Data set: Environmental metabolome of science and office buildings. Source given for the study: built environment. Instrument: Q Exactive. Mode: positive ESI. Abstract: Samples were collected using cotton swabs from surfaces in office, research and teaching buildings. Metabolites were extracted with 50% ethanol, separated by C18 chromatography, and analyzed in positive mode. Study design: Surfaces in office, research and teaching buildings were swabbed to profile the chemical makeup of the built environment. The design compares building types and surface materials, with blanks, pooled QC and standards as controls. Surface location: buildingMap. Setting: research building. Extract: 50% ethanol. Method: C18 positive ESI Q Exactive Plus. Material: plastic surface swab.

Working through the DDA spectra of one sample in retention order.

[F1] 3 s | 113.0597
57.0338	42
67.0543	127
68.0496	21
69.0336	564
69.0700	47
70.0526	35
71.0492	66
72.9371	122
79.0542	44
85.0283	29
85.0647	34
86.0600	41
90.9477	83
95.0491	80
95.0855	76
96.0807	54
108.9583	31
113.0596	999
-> Peaks explained: 95.0491 C6H7O+, 69.0336 C4H5O+, 67.0543 C5H7+. Composition C6H9O2+; not identified further.
Possible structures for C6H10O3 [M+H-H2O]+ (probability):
  (Hydroxyethyl)methacrylate, C=C(C)C(=O)OCCO 14%
  something else 86%

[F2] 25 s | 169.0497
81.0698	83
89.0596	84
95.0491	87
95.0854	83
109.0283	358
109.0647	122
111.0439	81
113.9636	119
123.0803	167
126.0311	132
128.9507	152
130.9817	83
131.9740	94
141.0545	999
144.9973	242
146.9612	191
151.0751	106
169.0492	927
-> Fragments: 141.0545 C7H9O3+, 111.0439 C6H7O2+, 109.0283 C6H5O2+, 95.0491 C6H7O+, 81.0698 C6H9+. Ion C8H9O4+, likely [M+H]+ of C8H8O4; structure open.
Possible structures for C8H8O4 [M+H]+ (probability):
  2,6-Dimethoxyquinone, COC1=CC(=O)C=C(OC)C1=O 9%
  2,5-dihydroxy-4-methoxybenzaldehyde, COc1cc(O)c(C=O)cc1O 5%
  something else 86%

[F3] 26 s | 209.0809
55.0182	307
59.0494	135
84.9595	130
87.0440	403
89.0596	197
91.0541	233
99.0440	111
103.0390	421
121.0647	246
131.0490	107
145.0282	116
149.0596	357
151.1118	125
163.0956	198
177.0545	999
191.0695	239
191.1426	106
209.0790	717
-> No confident match or formula.

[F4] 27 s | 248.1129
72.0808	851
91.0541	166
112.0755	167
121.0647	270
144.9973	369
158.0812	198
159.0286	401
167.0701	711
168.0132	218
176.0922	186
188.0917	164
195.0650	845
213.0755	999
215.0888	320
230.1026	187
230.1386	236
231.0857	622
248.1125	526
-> Peaks explained: 213.0755 C10H13O5+, 195.0650 C10H11O4+, 167.0701 C9H11O3+, 72.0808 C4H10N+. Composition C10H18NO6+; not identified further.
Possible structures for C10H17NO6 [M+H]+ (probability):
  CC(C)(N)COC1=C(O)C(=O)OC1C(O)CO 7%
  4-amino-4-(2-carboxyethyl)heptanedioic acid, NC(CCC(=O)O)(CCC(=O)O)CCC(=O)O 6%
  something else 87%

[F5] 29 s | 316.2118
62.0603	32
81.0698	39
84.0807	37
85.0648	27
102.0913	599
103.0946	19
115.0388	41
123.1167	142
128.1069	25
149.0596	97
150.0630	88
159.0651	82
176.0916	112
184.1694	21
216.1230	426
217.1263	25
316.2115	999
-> Fragments: 216.1230 C10H18NO4+, 102.0913 C5H12NO+. Ion C16H30NO5+, likely [M+H]+ of C16H29NO5; structure open.
Possible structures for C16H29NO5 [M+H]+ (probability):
  COC(=O)CCC(=O)OCCN1C(C)(C)CC(O)CC1(C)C 49%
  C=C(CC(=O)OC)OOCCN1C(C)(C)CC(O)CC1(C)C 6%
  COC(=O)CCC(=O)OCCN1C(C)(C)CCC(O)C1(C)C 3%
  something else 42%

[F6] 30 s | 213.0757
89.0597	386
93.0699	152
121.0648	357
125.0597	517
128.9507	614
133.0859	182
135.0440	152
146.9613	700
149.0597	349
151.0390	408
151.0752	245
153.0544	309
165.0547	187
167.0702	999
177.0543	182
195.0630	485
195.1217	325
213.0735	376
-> Main product ions: 167.0702 C9H11O3+, 151.0390 C8H7O3+, 125.0597 C7H9O2+, 89.0597 C4H9O2+. Ion C10H13O5+, likely [M+H]+ of C10H12O5; structure open.

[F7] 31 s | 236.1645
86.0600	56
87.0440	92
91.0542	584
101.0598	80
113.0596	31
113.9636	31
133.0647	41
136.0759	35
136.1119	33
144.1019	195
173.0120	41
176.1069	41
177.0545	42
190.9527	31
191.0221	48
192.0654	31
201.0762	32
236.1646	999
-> Composition C14H22NO2+; not identified further.

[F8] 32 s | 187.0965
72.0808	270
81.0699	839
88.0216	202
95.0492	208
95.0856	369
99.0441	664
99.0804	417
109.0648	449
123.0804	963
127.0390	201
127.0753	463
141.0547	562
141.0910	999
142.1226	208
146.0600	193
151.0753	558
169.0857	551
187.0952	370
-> Main product ions: 141.0910 C8H13O2+, 123.0804 C8H11O+. Composition C9H15O4+; not identified further.

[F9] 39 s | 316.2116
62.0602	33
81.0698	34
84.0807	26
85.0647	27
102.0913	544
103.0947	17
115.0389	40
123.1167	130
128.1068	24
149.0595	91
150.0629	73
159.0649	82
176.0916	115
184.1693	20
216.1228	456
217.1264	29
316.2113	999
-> Main product ions: 216.1228 C10H18NO4+, 176.0916 C7H14NO4+, 159.0649 C7H11O4+, 149.0595 C9H9O2+, 123.1167 C9H15+, 102.0913 C5H12NO+. Ion C16H30NO5+, likely [M+H]+ of C16H29NO5; structure open.
Possible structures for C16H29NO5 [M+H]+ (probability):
  COC(=O)CCC(=O)OCCN1C(C)(C)CC(O)CC1(C)C 49%
  C=C(CC(=O)OC)OOCCN1C(C)(C)CC(O)CC1(C)C 6%
  COC(=O)CCC(=O)OCCN1C(C)(C)CCC(O)C1(C)C 3%
  something else 42%

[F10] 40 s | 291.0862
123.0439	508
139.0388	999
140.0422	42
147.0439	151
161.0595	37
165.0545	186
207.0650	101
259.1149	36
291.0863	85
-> Fragments: 165.0545 C9H9O3+, 147.0439 C9H7O2+, 139.0388 C7H7O3+, 123.0439 C7H7O2+. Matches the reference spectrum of epicatechin. Formula C15H14O6, ion [M+H]+, structure C1(O)Cc2c(O)cc(O)cc2OC1c1ccc(O)c(O)c1. Alternative with the same formula: 3`,4,4`,5,7-Pentahydroxyflavan (Oc1cc(O)c2c(c1)OC(c1ccc(O)c(O)c1)CC2O). Class: Phenylpropanoids and polyketides > Flavonoids.

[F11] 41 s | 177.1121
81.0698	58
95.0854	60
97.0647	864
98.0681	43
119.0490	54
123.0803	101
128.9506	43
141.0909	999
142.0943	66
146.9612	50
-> Composition C8H17O4+; not identified further.

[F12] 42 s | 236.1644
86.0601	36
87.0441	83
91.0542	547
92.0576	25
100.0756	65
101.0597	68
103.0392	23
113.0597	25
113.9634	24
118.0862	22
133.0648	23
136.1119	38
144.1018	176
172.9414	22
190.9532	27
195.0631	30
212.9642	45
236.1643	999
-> Fragments: 144.1018 C7H14NO2+, 101.0597 C5H9O2+, 91.0542 C7H7+, 87.0441 C4H7O2+. Composition C14H22NO2+; not identified further.

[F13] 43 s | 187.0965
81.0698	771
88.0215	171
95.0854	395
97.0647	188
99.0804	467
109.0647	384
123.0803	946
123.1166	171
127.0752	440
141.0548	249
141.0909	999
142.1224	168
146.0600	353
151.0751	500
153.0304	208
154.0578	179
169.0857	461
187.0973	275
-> Assigned ions: 141.0909 C8H13O2+, 123.0803 C8H11O+, 81.0698 C6H9+. Composition C9H15O4+; not identified further.

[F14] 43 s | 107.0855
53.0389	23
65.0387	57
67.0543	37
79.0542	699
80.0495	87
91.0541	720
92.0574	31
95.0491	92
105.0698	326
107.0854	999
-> Main product ions: 91.0541 C7H7+, 79.0542 C6H7+, 65.0387 C5H5+. Composition C8H11+; not identified further. May be an in-source fragment.

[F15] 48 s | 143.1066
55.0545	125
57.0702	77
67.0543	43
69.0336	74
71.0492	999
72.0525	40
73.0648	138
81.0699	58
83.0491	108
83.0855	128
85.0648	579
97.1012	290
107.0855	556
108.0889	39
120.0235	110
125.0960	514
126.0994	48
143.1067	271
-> Main product ions: 125.0960 C8H13O+, 107.0855 C8H11+, 85.0648 C5H9O+, 71.0492 C4H7O+. Composition C8H15O2+; not identified further.

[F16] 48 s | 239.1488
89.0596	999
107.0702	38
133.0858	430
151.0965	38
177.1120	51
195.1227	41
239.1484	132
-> Peaks explained: 177.1120 C8H17O4+, 133.0858 C6H13O3+, 89.0596 C4H9O2+. Composition C10H23O6+; not identified further. Likely class: Organooxygen compounds.

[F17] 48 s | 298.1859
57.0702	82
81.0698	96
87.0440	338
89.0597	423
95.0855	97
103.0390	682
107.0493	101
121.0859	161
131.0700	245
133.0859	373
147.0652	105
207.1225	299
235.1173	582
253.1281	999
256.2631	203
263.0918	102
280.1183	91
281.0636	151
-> Main product ions: 253.1281 C10H21O7+, 235.1173 C10H19O6+, 103.0390 C4H7O3+. Ion C12H28NO7+, likely [M+NH4]+ of C12H24O7; structure open.

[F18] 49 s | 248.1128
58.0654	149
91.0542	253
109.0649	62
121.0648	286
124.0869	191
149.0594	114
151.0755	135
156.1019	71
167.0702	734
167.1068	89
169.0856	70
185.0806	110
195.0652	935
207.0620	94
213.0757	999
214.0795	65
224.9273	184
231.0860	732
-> Fragment formulas: 213.0757 C10H13O5+, 195.0652 C10H11O4+, 167.0702 C9H11O3+. Ion C10H18NO6+, likely [M+NH4]+ of C10H14O6; structure open.

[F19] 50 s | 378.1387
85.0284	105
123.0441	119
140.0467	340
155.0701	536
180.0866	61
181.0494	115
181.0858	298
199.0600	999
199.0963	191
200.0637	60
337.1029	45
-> Main product ions: 199.0963 C10H15O4+, 199.0600 C9H11O5+, 181.0858 C10H13O3+, 181.0494 C9H9O4+, 155.0701 C8H11O3+, 123.0441 C7H7O2+. [M+NH4]+ of C15H20O10: Glucosyringic acid, COc1cc(C(=O)O)cc(OC)c1OC1OC(CO)C(O)C(O)C1O, or an isomer much like it. Likely class: Tannins.
Possible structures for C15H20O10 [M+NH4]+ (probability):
  Glucosyringic acid, COc1cc(C(=O)O)cc(OC)c1OC1OC(CO)C(O)C(O)C1O 35%
  Benzoic acid + 1O, 2MeO, O-Hex, COc1cc(C(=O)OC2OC(CO)C(O)C(O)C2O)cc(OC)c1O 18%
  something else 47%

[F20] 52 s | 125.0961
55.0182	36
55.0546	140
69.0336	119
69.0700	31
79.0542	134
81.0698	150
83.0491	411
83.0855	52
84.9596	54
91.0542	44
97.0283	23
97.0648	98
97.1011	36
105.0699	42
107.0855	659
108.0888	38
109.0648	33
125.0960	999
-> Composition C8H13O+; not identified further. Likely class: Organooxygen compounds. May be an in-source fragment.

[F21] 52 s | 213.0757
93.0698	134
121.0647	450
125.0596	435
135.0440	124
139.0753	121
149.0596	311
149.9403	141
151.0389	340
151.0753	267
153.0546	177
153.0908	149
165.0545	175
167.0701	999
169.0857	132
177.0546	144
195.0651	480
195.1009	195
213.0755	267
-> Fragment formulas: 195.0651 C10H11O4+, 167.0701 C9H11O3+. Composition C10H13O5+; not identified further.

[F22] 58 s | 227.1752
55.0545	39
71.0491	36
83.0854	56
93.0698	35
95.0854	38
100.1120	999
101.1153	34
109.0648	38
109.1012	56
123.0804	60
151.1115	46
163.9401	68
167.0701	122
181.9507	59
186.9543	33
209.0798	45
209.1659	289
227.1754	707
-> Composition C12H23N2O2+; not identified further.

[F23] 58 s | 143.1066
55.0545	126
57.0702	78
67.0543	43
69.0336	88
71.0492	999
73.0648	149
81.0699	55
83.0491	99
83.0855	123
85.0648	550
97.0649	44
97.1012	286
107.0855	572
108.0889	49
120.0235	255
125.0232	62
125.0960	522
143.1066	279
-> Fragment formulas: 107.0855 C8H11+, 85.0648 C5H9O+, 71.0492 C4H7O+. Ion C8H15O2+, likely [M+H]+ of C8H14O2; structure open.

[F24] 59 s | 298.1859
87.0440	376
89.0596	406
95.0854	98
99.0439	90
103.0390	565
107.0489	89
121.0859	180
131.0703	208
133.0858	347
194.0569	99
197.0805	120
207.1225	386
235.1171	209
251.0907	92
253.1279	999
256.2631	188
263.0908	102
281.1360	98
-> Main product ions: 253.1279 C10H21O7+, 207.1225 C9H19O5+, 103.0390 C4H7O3+, 89.0596 C4H9O2+. Ion C12H28NO7+, likely [M+NH4]+ of C12H24O7; structure open.

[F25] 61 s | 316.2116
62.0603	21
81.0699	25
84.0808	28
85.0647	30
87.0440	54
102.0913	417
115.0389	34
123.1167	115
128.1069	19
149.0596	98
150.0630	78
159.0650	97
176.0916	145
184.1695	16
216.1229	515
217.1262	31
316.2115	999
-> Main product ions: 216.1229 C10H18NO4+, 176.0916 C7H14NO4+, 159.0650 C7H11O4+, 149.0596 C9H9O2+, 123.1167 C9H15+, 102.0913 C5H12NO+. Ion C16H30NO5+, likely [M+H]+ of C16H29NO5; structure open.
Possible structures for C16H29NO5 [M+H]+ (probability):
  COC(=O)CCC(=O)OCCN1C(C)(C)CC(O)CC1(C)C 49%
  C=C(CC(=O)OC)OOCCN1C(C)(C)CC(O)CC1(C)C 6%
  COC(=O)CCC(=O)OCCN1C(C)(C)CCC(O)C1(C)C 3%
  something else 42%

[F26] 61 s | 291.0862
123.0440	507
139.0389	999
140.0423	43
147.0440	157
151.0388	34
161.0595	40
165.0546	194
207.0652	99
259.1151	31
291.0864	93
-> Fragment formulas: 165.0546 C9H9O3+, 147.0440 C9H7O2+, 139.0389 C7H7O3+, 123.0440 C7H7O2+. epicatechin, C15H14O6, [M+H]+, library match (level 2). SMILES Oc1cc(O)c2c(c1)OC(c1ccc(O)c(O)c1)C(O)C2 The spectrum does not separate it from 3`,4,4`,5,7-Pentahydroxyflavan (Oc1cc(O)c2c(c1)OC(c1ccc(O)c(O)c1)CC2O). Compound class: Flavonoids.

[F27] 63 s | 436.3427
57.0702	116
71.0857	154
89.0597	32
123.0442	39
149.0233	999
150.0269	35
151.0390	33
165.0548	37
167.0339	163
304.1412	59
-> Fragment formulas: 167.0339 C8H7O4+, 149.0233 C8H5O3+. Ion C26H46NO4+, likely [M+NH4]+ of C26H42O4; structure open. Likely class: Benzene and substituted derivatives.
Possible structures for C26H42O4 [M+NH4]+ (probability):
  Dinonyl phthalate, CCCCCCCCCOC(=O)c1ccccc1C(=O)OCCCCCCCCC 11%
  Octyl decyl phthalate, CCCCCCCCCCOC(=O)c1ccccc1C(=O)OCCCCCCCC 5%
  1-O-heptyl 2-O-undecyl benzene-1,2-dicarboxylate, CCCCCCCCCCCOC(=O)c1ccccc1C(=O)OCCCCCCC 4%
  bis(2-ethylheptyl) benzene-1,2-dicarboxylate, CCCCCC(CC)COC(=O)c1ccccc1C(=O)OCC(CC)CCCCC 3%
  something else 77%

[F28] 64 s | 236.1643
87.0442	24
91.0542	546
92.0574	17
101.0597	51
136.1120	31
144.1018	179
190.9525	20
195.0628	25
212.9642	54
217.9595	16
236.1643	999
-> Main product ions: 144.1018 C7H14NO2+, 136.1120 C9H14N+, 101.0597 C5H9O2+, 91.0542 C7H7+, 87.0442 C4H7O2+. Composition C14H22NO2+; not identified further.

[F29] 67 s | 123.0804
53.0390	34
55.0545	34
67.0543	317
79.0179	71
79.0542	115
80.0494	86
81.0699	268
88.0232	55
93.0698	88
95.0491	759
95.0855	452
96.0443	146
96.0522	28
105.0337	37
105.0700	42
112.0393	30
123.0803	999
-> Assigned ions: 95.0855 C7H11+, 95.0491 C6H7O+, 67.0543 C5H7+. Composition C8H11O+; not identified further.
